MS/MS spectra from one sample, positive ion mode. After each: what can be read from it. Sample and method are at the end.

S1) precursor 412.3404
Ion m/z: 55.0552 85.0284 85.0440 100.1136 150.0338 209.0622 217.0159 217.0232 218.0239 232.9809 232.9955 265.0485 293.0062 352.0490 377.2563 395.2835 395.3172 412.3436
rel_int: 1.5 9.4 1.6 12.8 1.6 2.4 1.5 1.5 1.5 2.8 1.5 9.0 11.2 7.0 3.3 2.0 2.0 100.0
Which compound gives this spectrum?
Lipid: CAR 17:1 (C24H45NO4, [M+H]+). The chain is known only by its carbons and double bonds. Retention time: 91 s.
Peak assignments: 55.0552 C4H7+; 85.0284 C4H5O2+; 395.3172 C24H43O4+ loss of NH3; 412.3436 C24H46NO4+ (precursor)

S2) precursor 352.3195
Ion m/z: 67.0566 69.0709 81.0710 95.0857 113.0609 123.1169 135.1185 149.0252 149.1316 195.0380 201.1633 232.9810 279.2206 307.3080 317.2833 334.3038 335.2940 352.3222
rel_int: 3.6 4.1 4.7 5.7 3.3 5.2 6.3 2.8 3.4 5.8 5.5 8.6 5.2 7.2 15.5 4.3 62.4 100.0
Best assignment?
Composition C22H42NO2+; not identified further. Estimated probability 0.93. Retention time: 148 s.
Peak assignments: 69.0709 C5H9+; 81.0710 C6H9+; 95.0857 C7H11+; 113.0609 C6H9O2+; 123.1169 C9H15+; 149.1316 C11H17+; 317.2833 C22H37O+ loss of H2O + NH3; 335.2940 C22H39O2+ loss of NH3; 352.3222 C22H42NO2+ (precursor)

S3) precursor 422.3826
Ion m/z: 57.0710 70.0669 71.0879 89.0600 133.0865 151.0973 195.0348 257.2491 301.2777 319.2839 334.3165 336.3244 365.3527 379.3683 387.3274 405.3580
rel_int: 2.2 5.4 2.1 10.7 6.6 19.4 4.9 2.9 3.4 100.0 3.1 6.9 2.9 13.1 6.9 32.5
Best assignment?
Ion C23H52NO5+, likely [M+NH4]+ of C23H48O5; structure open. Estimated probability 0.96. Retention time: 175 s.
Peak assignments: 151.0973 C6H15O4+; 319.2839 C18H39O4+; 336.3244 C22H42NO+ loss of CH10O4; 405.3580 C23H49O5+ loss of NH3

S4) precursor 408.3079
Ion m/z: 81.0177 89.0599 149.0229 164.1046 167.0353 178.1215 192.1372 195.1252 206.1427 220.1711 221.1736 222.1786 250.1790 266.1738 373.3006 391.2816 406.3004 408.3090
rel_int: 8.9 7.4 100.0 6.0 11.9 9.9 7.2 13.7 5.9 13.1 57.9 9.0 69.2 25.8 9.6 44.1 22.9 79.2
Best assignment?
Composition C24H42NO4+; not identified further. Likely class: Benzene and substituted derivatives. Estimated probability 0.99. Retention time: 189 s.
Peak assignments: 81.0177 CH5O4+; 149.0229 C8H5O3+; 178.1215 C11H16NO+; 192.1372 C12H18NO+; 195.1252 C11H17NO2+•; 220.1711 C14H22NO+; 221.1736 C11H25O4+; 250.1790 C15H24NO2+; 266.1738 C15H24NO3+; 408.3090 C24H42NO4+ (precursor)

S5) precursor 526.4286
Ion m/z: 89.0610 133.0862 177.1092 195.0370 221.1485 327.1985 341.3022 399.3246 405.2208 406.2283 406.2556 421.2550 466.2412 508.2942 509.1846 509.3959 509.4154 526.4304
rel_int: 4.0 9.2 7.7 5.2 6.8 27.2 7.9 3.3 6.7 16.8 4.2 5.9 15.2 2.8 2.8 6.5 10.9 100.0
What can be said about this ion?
No confident match or formula. Retention time: 193 s.

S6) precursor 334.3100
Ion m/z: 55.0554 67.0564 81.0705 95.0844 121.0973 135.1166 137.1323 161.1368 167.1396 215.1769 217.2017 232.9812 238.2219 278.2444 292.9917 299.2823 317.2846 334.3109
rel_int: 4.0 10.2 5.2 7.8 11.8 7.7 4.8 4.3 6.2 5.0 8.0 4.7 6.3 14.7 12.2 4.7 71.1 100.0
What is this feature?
Composition C22H40NO+; not identified further. Estimated probability 0.94. Retention time: 209 s.
Peak assignments: 81.0705 C6H9+; 135.1166 C10H15+; 137.1323 C10H17+; 317.2846 C22H37O+ loss of NH3; 334.3109 C22H40NO+ (precursor)

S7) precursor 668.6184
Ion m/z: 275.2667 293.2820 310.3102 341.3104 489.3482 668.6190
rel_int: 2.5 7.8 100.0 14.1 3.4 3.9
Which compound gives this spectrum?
Composition C41H82NO5+; not identified further. Estimated probability 0.98. Retention time: 223 s.
Peak assignments: 293.2820 C20H37O+; 310.3102 C20H40NO+; 668.6190 C41H82NO5+ (precursor)

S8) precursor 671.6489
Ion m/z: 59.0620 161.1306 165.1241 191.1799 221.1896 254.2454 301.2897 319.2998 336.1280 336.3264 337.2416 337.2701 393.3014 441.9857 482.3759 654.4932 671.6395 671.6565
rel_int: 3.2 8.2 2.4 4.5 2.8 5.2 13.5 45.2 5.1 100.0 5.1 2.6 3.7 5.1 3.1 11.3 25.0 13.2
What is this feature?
Composition C44H83N2O2+; not identified further. Estimated probability 0.98. Retention time: 237 s.
Peak assignments: 191.1799 C14H23+; 301.2897 C22H37+; 319.2998 C22H39O+; 336.3264 C22H42NO+; 671.6395 C44H83N2O2+ (precursor)

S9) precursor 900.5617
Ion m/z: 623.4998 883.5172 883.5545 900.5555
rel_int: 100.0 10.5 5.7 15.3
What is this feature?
Fragments are those of a phosphatidylinositol. Mass fits PI 38:6, C47H79O13P, as [M+NH4]+. Retention time: 311 s.

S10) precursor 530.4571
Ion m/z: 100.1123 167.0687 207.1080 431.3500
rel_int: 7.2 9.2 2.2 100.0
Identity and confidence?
Composition C34H60NO3+; not identified further. Estimated probability 0.97. Retention time: 333 s.
Peak assignments: 100.1123 C6H14N+; 431.3500 C28H47O3+ loss of C6H13N

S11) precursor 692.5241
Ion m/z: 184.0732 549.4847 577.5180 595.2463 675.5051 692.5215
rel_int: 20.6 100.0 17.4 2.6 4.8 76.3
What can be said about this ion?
Composition C37H75NO8P+; not identified further. Estimated probability 0.92. Retention time: 343 s.
Peak assignments: 184.0732 C5H15NO4P+; 549.4847 C35H65O4+; 692.5215 C37H75NO8P+ (precursor)

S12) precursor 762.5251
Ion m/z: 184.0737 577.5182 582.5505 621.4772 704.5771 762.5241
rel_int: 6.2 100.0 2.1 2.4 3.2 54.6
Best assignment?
Level 3: PS 34:1 | C40H76NO10P | [M+H]+. Retention time: 366 s.
Peak assignments: 577.5182 C37H69O4+; 762.5241 C40H77NO10P+ (precursor)

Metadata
Source: Mus musculus
Strain: BTBR
Method: QTOF positive mode
Material: sciatic nerve
Time: 36 weeks of age
Genotype: ob/+ heterozygote
Treatment: control diet
Title: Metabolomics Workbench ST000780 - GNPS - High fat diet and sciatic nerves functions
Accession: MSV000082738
